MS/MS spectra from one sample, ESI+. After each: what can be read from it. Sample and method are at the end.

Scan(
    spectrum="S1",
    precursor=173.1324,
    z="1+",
    msms=[(81.0701,2),(91.0541,3,"C7H7+"),(105.0699,4,"C8H9+"),(117.0698,7,"C9H9+"),(119.0855,3,"C9H11+"),(131.0855,70),(145.1012,21),(158.0730,3),(158.1091,6),(173.1325,100)]
)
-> The ion is C13H17+. (p = 0.99). It comes off at 6.2 min.

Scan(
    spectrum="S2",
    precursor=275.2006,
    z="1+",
    msms=[(81.0700,30,"C6H9+"),(95.0855,33,"C7H11+"),(105.0698,22,"C8H9+"),(109.1012,23,"C8H13+"),(119.0855,21,"C9H11+"),(121.1012,22),(133.1011,27),(147.1168,23),(229.1949,34,"C17H25+"),(275.2003,100,"precursor")]
)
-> The ion is C18H27O2+. (p = 1.00). It comes off at 6.2 min.

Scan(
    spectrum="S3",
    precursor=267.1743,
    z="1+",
    msms=[(95.0856,15,"C7H11+"),(169.1011,13,"C13H13+"),(183.1169,16,"C14H15+"),(197.1325,18,"C15H17+"),(211.1123,18,"C15H15O+"),(211.1482,17,"C16H19+"),(225.1279,20,"C16H17O+"),(225.1633,19,"C17H21+"),(239.1793,14,"C18H23+"),(267.1743,100,"precursor")]
)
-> The ion is C19H23O+. (p = 1.00). It comes off at 6.2 min.

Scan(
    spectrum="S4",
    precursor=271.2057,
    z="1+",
    msms=[(81.0700,10,"C6H9+"),(95.0855,14,"C7H11+"),(109.1012,38,"C8H13+"),(145.1012,7),(149.0961,9,"C10H13O+"),(189.1273,20,"C13H17O+"),(203.1431,8,"C14H19O+"),(215.1431,11,"C15H19O+"),(253.1950,13,"C19H25+"),(271.2057,100,"precursor")]
)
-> The ion is C19H27O+. (p = 1.00). It comes off at 6.2 min.

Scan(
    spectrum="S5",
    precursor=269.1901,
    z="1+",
    msms=[(95.0855,14,"C7H11+"),(185.1325,15,"C14H17+"),(199.1480,13,"C15H19+"),(209.1325,14,"C16H17+"),(213.1276,14,"C15H17O+"),(213.1635,13,"C16H21+"),(227.1433,16,"C16H19O+"),(241.1949,13,"C18H25+"),(251.1794,15,"C19H23+"),(269.1900,100,"precursor")]
)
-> The ion is C19H25O+. (p = 1.00). It comes off at 6.2 min.

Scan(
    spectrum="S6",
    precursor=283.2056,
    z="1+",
    msms=[(173.1326,12),(187.1118,64,"C13H15O+"),(197.1323,10,"C15H17+"),(199.1480,17,"C15H19+"),(213.1275,13,"C15H17O+"),(223.1482,15,"C17H19+"),(241.1587,14,"C17H21O+"),(255.2109,13,"C19H27+"),(265.1951,14,"C20H25+"),(283.2058,100,"precursor")]
)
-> The ion is C20H27O+. (p = 1.00). It comes off at 6.2 min.

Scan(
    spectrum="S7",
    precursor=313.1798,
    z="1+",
    msms=[(95.0855,5,"C7H11+"),(121.1011,8),(145.1011,100),(147.1168,9),(159.1167,6),(171.1167,9),(185.0960,11,"C13H13O+"),(253.1950,14),(267.1743,7,"C19H23O+"),(313.1799,10,"precursor")]
)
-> The ion is C20H25O3+. (p = 0.99). It comes off at 6.3 min.

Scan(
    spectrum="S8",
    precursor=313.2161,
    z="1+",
    msms=[(121.1012,7),(145.1012,91),(147.1168,10),(159.1168,6),(171.1168,10),(185.0960,19,"C13H13O+"),(211.1480,6,"C16H19+"),(253.1950,17,"C19H25+"),(267.1745,8,"C19H23O+"),(313.2155,100,"precursor")]
)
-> The ion is C21H29O2+. (p = 0.99). It comes off at 6.3 min.

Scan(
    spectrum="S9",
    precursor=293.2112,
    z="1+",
    msms=[(67.0546,35,"C5H7+"),(81.0700,68,"C6H9+"),(93.0699,42,"C7H9+"),(95.0855,60,"C7H11+"),(107.0855,45,"C8H11+"),(109.1012,43,"C8H13+"),(121.1011,46),(149.0960,42,"C10H13O+"),(275.2004,55,"C18H27O2+"),(293.2112,100,"precursor")]
)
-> The ion is C18H29O3+. Likely class: Fatty Acyls. (p = 1.00). It comes off at 6.3 min.

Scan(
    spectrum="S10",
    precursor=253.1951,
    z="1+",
    msms=[(95.0856,6,"C7H11+"),(155.0855,28,"C12H11+"),(159.1169,8),(169.1011,10,"C13H13+"),(171.1168,10),(183.1168,13,"C14H15+"),(197.1324,38,"C15H17+"),(211.1482,30,"C16H19+"),(238.1715,5,"C18H22+•"),(253.1952,100,"precursor")]
)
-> The ion is C19H25+. (p = 1.00). It comes off at 6.3 min.

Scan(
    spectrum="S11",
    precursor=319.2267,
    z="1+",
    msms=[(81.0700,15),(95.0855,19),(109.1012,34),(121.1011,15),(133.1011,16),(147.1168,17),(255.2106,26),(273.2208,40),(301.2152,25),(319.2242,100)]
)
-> No confident match or formula. It comes off at 6.3 min.

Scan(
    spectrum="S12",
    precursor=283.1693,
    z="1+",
    msms=[(181.1011,7,"C14H13+"),(195.1167,32,"C15H15+"),(199.1480,9,"C15H19+"),(208.0884,6),(222.1040,20,"C16H14O+•"),(223.1118,88,"C16H15O+"),(237.1638,12,"C18H21+"),(241.1227,6,"C16H17O2+"),(265.1588,100,"C19H21O+"),(283.1694,77,"precursor")]
)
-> The ion is C19H23O2+. (p = 1.00). It comes off at 6.4 min.

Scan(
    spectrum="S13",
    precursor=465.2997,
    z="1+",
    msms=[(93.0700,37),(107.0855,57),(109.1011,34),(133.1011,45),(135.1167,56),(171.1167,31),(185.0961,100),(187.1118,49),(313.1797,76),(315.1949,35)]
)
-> No confident match or formula. It comes off at 6.4 min.

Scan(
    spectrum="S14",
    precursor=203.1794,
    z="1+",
    msms=[(81.0700,19,"C6H9+"),(95.0855,29,"C7H11+"),(105.0699,35,"C8H9+"),(107.0855,15,"C8H11+"),(109.1012,28,"C8H13+"),(119.0855,24,"C9H11+"),(133.1011,29),(147.1168,64),(161.1325,21,"C12H17+"),(203.1794,100,"precursor")]
)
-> The ion is C15H23+. (p = 1.00). It comes off at 6.4 min.

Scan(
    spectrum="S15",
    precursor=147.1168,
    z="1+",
    msms=[(55.0547,4,"C4H7+"),(67.0546,4,"C5H7+"),(91.0542,37,"C7H7+"),(105.0699,61,"C8H9+"),(119.0491,23),(119.0855,64,"C9H11+"),(123.9643,7),(124.0148,6),(145.1012,4),(147.1168,100)]
)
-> The ion is C11H15+. (p = 1.00). It comes off at 6.4 min.

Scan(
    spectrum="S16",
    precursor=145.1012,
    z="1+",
    msms=[(62.9295,3),(91.0542,5,"C7H7+"),(105.0699,13,"C8H9+"),(115.0541,3,"C9H7+"),(117.0699,17,"C9H9+"),(121.9661,14),(122.0192,5),(130.0778,9,"C10H10+•"),(143.0855,4),(145.1012,100)]
)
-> The ion is C11H13+. (p = 1.00). It comes off at 6.4 min.

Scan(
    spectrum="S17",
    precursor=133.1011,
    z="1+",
    msms=[(55.0547,2),(79.0544,3),(91.0542,20,"C7H7+"),(93.0699,5,"C7H9+"),(103.0542,1),(105.0699,100,"C8H9+"),(117.0698,3),(118.0776,4),(131.0855,8),(133.1011,85)]
)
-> The ion is C10H13+. (p = 1.00). It comes off at 6.4 min.

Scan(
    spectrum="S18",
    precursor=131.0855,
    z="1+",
    msms=[(53.0391,1),(87.0041,1),(88.0042,1),(91.0543,29,"C7H7+"),(103.0542,15,"C8H7+"),(115.0540,3,"C9H7+"),(116.0621,8,"C9H8+•"),(129.0698,7),(131.0855,100)]
)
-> The ion is C10H11+. (p = 1.00). It comes off at 6.5 min.

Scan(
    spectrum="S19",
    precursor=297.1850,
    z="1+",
    msms=[(95.0855,9,"C7H11+"),(131.0854,8),(145.1012,43),(157.1012,9),(195.1168,23,"C15H15+"),(209.1324,16,"C16H17+"),(236.1561,13,"C18H20+•"),(251.1795,45,"C19H23+"),(282.1613,12,"C19H22O2+•"),(297.1850,100,"precursor")]
)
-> The ion is C20H25O2+. (p = 1.00). It comes off at 6.5 min.

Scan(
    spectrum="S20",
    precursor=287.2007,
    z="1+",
    msms=[(81.0700,22,"C6H9+"),(95.0855,27,"C7H11+"),(107.0855,21,"C8H11+"),(109.1012,32,"C8H13+"),(131.0855,34),(133.1011,22),(159.1168,22),(241.1948,22,"C18H25+"),(269.2261,32),(287.2001,100,"precursor")]
)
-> The ion is C19H27O2+. (p = 1.00). It comes off at 6.6 min.

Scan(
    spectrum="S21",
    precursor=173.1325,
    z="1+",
    msms=[(91.0542,3),(105.0699,2),(117.0699,7,"C9H9+"),(119.0855,3),(129.0698,2),(131.0855,83),(145.1012,16),(158.0727,3),(158.1092,5),(173.1325,100)]
)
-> The ion is C13H17+. (p = 0.99). It comes off at 6.6 min.

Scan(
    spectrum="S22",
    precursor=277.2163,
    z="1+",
    msms=[(67.0546,30,"C5H7+"),(69.0702,23,"C5H9+"),(79.0544,25,"C6H7+"),(81.0700,39,"C6H9+"),(93.0699,49,"C7H9+"),(95.0855,26,"C7H11+"),(107.0855,34,"C8H11+"),(135.1168,23),(151.1117,26,"C10H15O+"),(277.2162,100,"precursor")]
)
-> The ion is C18H29O2+. (p = 1.00). It comes off at 6.6 min.

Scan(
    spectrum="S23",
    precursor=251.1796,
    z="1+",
    msms=[(95.0856,5,"C7H11+"),(109.1012,4),(167.0855,10,"C13H11+"),(181.1012,8,"C14H13+"),(191.1794,6),(194.1091,6),(195.1168,22,"C15H15+"),(208.1246,8),(209.1325,100,"C16H17+"),(251.1796,78,"precursor")]
)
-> The ion is C19H23+. (p = 0.94). It comes off at 6.6 min.

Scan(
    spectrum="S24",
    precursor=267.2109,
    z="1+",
    msms=[(95.0855,22,"C7H11+"),(155.0856,15,"C12H11+"),(169.1012,18,"C13H13+"),(183.1167,24,"C14H15+"),(197.1325,23,"C15H17+"),(211.1124,17),(211.1480,32,"C16H19+"),(225.1279,22),(225.1636,27,"C17H21+"),(267.2106,100,"precursor")]
)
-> The ion is C20H27+. (p = 1.00). It comes off at 6.6 min.

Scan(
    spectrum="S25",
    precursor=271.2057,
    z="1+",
    msms=[(81.0700,13,"C6H9+"),(95.0855,17,"C7H11+"),(109.1012,42,"C8H13+"),(133.1011,13),(147.0804,57,"C10H11O+"),(147.1167,13),(149.0961,43,"C10H13O+"),(189.1273,14,"C13H17O+"),(253.1949,20,"C19H25+"),(271.2056,100,"precursor")]
)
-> The ion is C19H27O+. (p = 1.00). It comes off at 6.6 min.

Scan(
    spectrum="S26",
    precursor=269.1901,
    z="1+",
    msms=[(95.0856,14,"C7H11+"),(143.0855,18,"C11H11+"),(159.1169,14),(171.1167,14),(185.1325,21,"C14H17+"),(199.1481,14,"C15H19+"),(213.1275,20,"C15H17O+"),(213.1632,14,"C16H21+"),(227.1432,14,"C16H19O+"),(269.1900,100,"precursor")]
)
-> The ion is C19H25O+. (p = 1.00). It comes off at 6.6 min.

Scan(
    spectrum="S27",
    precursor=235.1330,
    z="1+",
    msms=[(69.0702,22,"C5H9+"),(81.0700,17,"C6H9+"),(123.0440,90,"C7H7O2+"),(133.1012,19),(149.0598,34,"C9H9O2+"),(161.0597,55,"C10H9O2+"),(175.0754,28,"C11H11O2+"),(175.1482,18),(217.1229,19,"C14H17O2+"),(235.1317,100,"precursor")]
)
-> The ion is C14H19O3+. (p = 1.00). It comes off at 6.6 min.

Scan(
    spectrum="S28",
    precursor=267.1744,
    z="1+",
    msms=[(95.0856,12,"C7H11+"),(155.0855,15,"C12H11+"),(183.1167,13,"C14H15+"),(197.1324,18,"C15H17+"),(207.1168,14,"C16H15+"),(211.1478,14,"C16H19+"),(224.1195,16,"C16H16O+•"),(225.1275,85,"C16H17O+"),(225.1613,13),(267.1745,100,"precursor")]
)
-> The ion is C19H23O+. (p = 1.00). It comes off at 6.7 min.

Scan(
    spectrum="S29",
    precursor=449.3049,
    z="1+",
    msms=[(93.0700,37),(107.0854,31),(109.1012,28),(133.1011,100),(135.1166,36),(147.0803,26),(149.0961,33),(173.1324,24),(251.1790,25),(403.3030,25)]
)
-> Not annotated. It comes off at 6.7 min.

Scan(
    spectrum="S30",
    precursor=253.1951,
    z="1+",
    msms=[(95.0855,6,"C7H11+"),(155.0854,35,"C12H11+"),(159.1168,12),(169.1012,10,"C13H13+"),(171.1167,9),(173.1322,5),(183.1168,12,"C14H15+"),(197.1324,32,"C15H17+"),(211.1480,37,"C16H19+"),(253.1950,100,"precursor")]
)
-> The ion is C19H25+. (p = 1.00). It comes off at 6.7 min.

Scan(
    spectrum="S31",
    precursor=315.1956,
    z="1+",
    msms=[(111.1168,17,"C8H15+"),(131.0855,30),(145.1011,13),(147.0804,20,"C10H11O+"),(187.1117,90,"C13H15O+"),(227.1432,15,"C16H19O+"),(251.1794,11,"C19H23+"),(269.1899,41,"C19H25O+"),(297.1851,14,"C20H25O2+"),(315.1957,100,"precursor")]
)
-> The ion is C20H27O3+. Likely class: Prenol lipids. (p = 1.00). It comes off at 6.7 min.

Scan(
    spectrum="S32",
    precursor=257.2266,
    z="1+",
    msms=[(81.0700,13,"C6H9+"),(95.0855,18,"C7H11+"),(109.1012,18,"C8H13+"),(147.1168,18),(149.1325,13,"C11H17+"),(161.1325,16,"C12H17+"),(175.1482,15,"C13H19+"),(187.1482,11,"C14H19+"),(201.1638,17,"C15H21+"),(257.2262,100,"precursor")]
)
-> The ion is C19H29+. (p = 1.00). It comes off at 6.7 min.

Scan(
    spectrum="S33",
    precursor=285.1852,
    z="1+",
    msms=[(95.0855,28,"C7H11+"),(109.1011,26,"C8H13+"),(123.1168,66,"C9H15+"),(133.1011,22),(145.1011,26),(147.0803,29,"C10H11O+"),(197.1324,32,"C15H17+"),(239.1794,29,"C18H23+"),(267.2105,33),(285.1849,100,"precursor")]
)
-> The ion is C19H25O2+. (p = 1.00). It comes off at 6.7 min.

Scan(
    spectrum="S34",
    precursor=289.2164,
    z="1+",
    msms=[(81.0701,38,"C6H9+"),(95.0855,53,"C7H11+"),(107.0855,34,"C8H11+"),(109.1012,45,"C8H13+"),(121.1012,34),(133.1012,33),(135.1167,34),(147.1169,36),(243.2107,43,"C18H27+"),(289.2159,100,"precursor")]
)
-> The ion is C19H29O2+. Likely class: Prenol lipids. (p = 1.00). It comes off at 6.8 min.

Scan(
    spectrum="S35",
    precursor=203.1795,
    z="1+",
    msms=[(81.0700,20,"C6H9+"),(95.0855,29,"C7H11+"),(105.0699,29,"C8H9+"),(107.0855,18,"C8H11+"),(109.1012,21,"C8H13+"),(119.0855,32,"C9H11+"),(133.1011,28),(147.1168,61),(161.1326,20,"C12H17+"),(203.1794,100,"precursor")]
)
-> The ion is C15H23+. (p = 1.00). It comes off at 6.8 min.

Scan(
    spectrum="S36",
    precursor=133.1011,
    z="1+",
    msms=[(55.0548,2),(79.0544,3),(91.0543,19,"C7H7+"),(93.0700,6,"C7H9+"),(103.0542,2),(105.0699,100,"C8H9+"),(117.0699,3),(118.0778,4),(131.0855,7),(133.1012,86)]
)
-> The ion is C10H13+. (p = 1.00). It comes off at 6.8 min.

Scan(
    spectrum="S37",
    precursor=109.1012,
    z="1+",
    msms=[(55.0547,8,"C4H7+"),(65.0389,2),(67.0546,100,"C5H7+"),(69.0702,4,"C5H9+"),(79.0544,8,"C6H7+"),(81.0700,36,"C6H9+"),(91.0542,3),(94.0412,3),(107.0854,4),(109.1012,91,"precursor")]
)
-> The ion is C8H13+. (p = 1.00). It comes off at 6.8 min.

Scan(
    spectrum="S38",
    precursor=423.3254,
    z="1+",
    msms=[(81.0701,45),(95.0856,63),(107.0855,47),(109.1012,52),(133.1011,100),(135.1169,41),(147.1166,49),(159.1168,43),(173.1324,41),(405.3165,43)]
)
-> No annotation. It comes off at 6.8 min.

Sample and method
Source given for the study: environmental samples
Acquired on: Q Exactive
Sample: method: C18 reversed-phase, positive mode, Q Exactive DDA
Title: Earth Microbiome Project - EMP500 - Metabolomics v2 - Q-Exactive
